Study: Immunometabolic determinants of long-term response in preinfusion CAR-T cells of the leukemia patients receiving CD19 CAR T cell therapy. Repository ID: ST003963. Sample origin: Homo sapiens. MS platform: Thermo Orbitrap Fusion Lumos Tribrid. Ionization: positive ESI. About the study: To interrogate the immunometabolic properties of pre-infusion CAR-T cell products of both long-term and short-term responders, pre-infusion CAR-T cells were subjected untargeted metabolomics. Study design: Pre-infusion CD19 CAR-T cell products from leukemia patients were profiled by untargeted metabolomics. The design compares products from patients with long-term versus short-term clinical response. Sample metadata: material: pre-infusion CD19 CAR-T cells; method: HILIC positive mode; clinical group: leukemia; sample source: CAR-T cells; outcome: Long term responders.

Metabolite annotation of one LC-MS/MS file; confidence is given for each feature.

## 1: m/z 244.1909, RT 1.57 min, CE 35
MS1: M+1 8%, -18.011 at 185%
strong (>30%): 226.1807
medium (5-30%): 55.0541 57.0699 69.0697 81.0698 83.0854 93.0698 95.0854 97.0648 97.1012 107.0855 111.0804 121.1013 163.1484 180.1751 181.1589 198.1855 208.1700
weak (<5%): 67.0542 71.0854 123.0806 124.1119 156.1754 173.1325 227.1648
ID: Ion C13H26NO3+, likely [M+H]+ of C13H25NO3; structure open. Likely class: Fatty Acyls. (p = 0.97).
Peak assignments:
  226.1807 C13H24NO2+ loss of H2O
  208.1700 C13H22NO+ loss of 2 H2O
  198.1855 C12H24NO+ loss of CH2O2
  181.1589 C12H21O+ loss of CH5NO2
  180.1751 C12H22N+ loss of CH2O2 + H2O
  163.1484 C12H19+ loss of CH7NO3
  124.1119 C8H14N+
  123.0806 C8H11O+
  121.1013 C9H13+
  111.0804 C7H11O+
  107.0855 C8H11+
  97.1012 C7H13+
  97.0648 C6H9O+
  95.0854 C7H11+
  93.0698 C7H9+
  83.0854 C6H11+
  81.0698 C6H9+
  69.0697 C5H9+
  67.0542 C5H7+
  57.0699 C4H9+
  55.0541 C4H7+
Ranked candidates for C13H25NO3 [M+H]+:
  13-amino-13-oxotridecanoic acid, NC(=O)CCCCCCCCCCCC(=O)O (in silico), p=21%
  something else, p=79%

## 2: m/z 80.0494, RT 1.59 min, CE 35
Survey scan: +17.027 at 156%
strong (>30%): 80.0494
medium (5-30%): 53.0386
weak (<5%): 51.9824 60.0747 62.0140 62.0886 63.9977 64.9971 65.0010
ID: Composition C5H6N+; not identified further. (p = 0.96).
Peak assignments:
  80.0494 precursor
  53.0386 C4H5+ loss of HCN

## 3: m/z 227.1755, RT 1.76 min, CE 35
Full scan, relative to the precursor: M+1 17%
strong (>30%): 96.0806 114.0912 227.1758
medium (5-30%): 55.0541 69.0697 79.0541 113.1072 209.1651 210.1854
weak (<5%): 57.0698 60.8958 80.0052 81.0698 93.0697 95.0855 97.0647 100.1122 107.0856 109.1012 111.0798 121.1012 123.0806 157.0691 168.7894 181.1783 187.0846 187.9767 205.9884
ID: Composition C12H23N2O2+; not identified further. (p = 0.99).
Peak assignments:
  227.1758 precursor
  209.1651 C12H21N2O+ loss of H2O
  123.0806 C8H11O+
  121.1012 C9H13+
  114.0912 C6H12NO+
  113.1072 C6H13N2+
  111.0798 C7H11O+
  109.1012 C8H13+
  107.0856 C8H11+
  100.1122 C6H14N+
  97.0647 C6H9O+
  96.0806 C6H10N+
  95.0855 C7H11+
  93.0697 C7H9+
  81.0698 C6H9+
  79.0541 C6H7+
  69.0697 C5H9+
  57.0698 C4H9+
  55.0541 C4H7+

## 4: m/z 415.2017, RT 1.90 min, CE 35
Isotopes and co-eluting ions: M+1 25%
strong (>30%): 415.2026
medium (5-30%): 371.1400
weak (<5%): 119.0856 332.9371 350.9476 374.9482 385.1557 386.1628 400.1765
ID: Composition C26H27N2O3+; not identified further. (p = 0.99).
Peak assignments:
  415.2026 precursor
  385.1557 C24H21N2O3+ loss of C2H6
  371.1400 C23H19N2O3+ loss of C3H8
  119.0856 C9H11+

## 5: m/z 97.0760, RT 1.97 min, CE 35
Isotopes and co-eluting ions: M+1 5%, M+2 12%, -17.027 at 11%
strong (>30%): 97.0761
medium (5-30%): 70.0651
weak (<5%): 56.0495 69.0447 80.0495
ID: Composition C5H9N2+; not identified further. (p = 1.00).
Peak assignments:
  97.0761 precursor
  80.0495 C5H6N+ loss of NH3
  70.0651 C4H8N+ loss of HCN
  69.0447 C3H5N2+ loss of C2H4
  56.0495 C3H6N+ loss of C2H3N
Ranked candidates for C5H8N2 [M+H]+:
  5-ethyl-1H-imidazole, CCc1cnc[nH]1, p=7%
  4,5-dimethyl-1H-imidazole, Cc1nc[nH]c1C, p=4%
  something else, p=89%

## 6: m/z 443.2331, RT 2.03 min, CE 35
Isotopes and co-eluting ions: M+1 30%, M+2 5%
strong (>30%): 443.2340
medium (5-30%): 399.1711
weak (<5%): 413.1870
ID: Composition C28H31N2O3+; not identified further. Likely class: Benzopyrans. (p = 1.00).
Peak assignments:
  443.2340 precursor
  413.1870 C26H25N2O3+ loss of C2H6
  399.1711 C25H23N2O3+ loss of C3H8

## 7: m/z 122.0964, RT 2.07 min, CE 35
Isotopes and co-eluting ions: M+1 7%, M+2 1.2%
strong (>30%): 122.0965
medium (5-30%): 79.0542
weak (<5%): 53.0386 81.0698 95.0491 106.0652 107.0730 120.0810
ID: Level 3: related to the [M+H]+ ion of 3,5-Dimethylpyridine, Cc1cncc(C)c1, with +CH2 (+14.0157 Da). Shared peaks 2, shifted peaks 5. So [M+H]+ of C8H11N. Reads as one more CH2 (methylated form or homolog). The formula is firmer than the structure.
Peak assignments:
  122.0965 precursor
  107.0730 C7H9N+•
  106.0652 C7H8N+ loss of CH4
  81.0698 C6H9+ loss of C2H3N
  79.0542 C6H7+ loss of C2H5N
  53.0386 C4H5+ loss of C4H7N

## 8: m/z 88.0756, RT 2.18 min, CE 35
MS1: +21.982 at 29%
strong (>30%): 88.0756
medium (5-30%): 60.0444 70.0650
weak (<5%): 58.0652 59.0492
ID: Ion C4H10NO+, likely [M+H]+ of C4H9NO; structure open. (p = 0.97).
Peak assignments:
  88.0756 precursor
  70.0650 C4H8N+ loss of H2O
  60.0444 C2H6NO+ loss of C2H4
  59.0492 C3H7O+ loss of CH3N
  58.0652 C3H8N+ loss of CH2O
Ranked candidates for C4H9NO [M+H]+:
  Morpholine, C1COCCN1, p=41%
  2-(1-Aziridinyl)ethanol, OCCN1CC1, p=5%
  something else, p=54%

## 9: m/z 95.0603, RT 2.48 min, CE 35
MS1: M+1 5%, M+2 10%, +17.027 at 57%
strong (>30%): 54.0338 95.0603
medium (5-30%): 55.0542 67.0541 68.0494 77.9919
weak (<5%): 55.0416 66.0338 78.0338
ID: Composition C5H7N2+; not identified further. Possibly formed in the source. (p = 1.00).
Peak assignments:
  95.0603 precursor
  68.0494 C4H6N+ loss of HCN
  55.0542 C4H7+ loss of CN2
  54.0338 C3H4N+ loss of C2H3N

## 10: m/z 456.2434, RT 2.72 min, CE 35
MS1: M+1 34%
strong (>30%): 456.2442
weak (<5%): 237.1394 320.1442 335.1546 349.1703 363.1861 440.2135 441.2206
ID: Ion formula probably C32H30N3+. (p = 0.51).
Peak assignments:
  456.2442 precursor
  441.2206 C31H27N3+•
  440.2135 C31H26N3+ loss of CH4
  363.1861 C26H23N2+ loss of C6H7N
  349.1703 C25H21N2+
  335.1546 C24H19N2+
  320.1442 C24H18N+
  237.1394 C16H17N2+

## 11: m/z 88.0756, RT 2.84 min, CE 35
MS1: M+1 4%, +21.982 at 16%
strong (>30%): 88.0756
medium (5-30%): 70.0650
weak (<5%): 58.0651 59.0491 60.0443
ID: Ion C4H10NO+, likely [M+H]+ of C4H9NO; structure open. (p = 0.97).
Peak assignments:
  88.0756 precursor
  70.0650 C4H8N+ loss of H2O
  60.0443 C2H6NO+ loss of C2H4
  59.0491 C3H7O+ loss of CH3N
  58.0651 C3H8N+ loss of CH2O
Ranked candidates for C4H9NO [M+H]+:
  Morpholine, C1COCCN1, p=41%
  2-(1-Aziridinyl)ethanol, OCCN1CC1, p=5%
  something else, p=54%

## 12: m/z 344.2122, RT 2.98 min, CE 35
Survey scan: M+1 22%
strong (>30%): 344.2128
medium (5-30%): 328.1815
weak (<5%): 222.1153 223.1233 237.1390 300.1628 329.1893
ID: Composition C23H26N3+; not identified further. (p = 1.00).
Peak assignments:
  344.2128 precursor
  329.1893 C22H23N3+•
  328.1815 C22H22N3+ loss of CH4
  237.1390 C16H17N2+
  223.1233 C15H15N2+
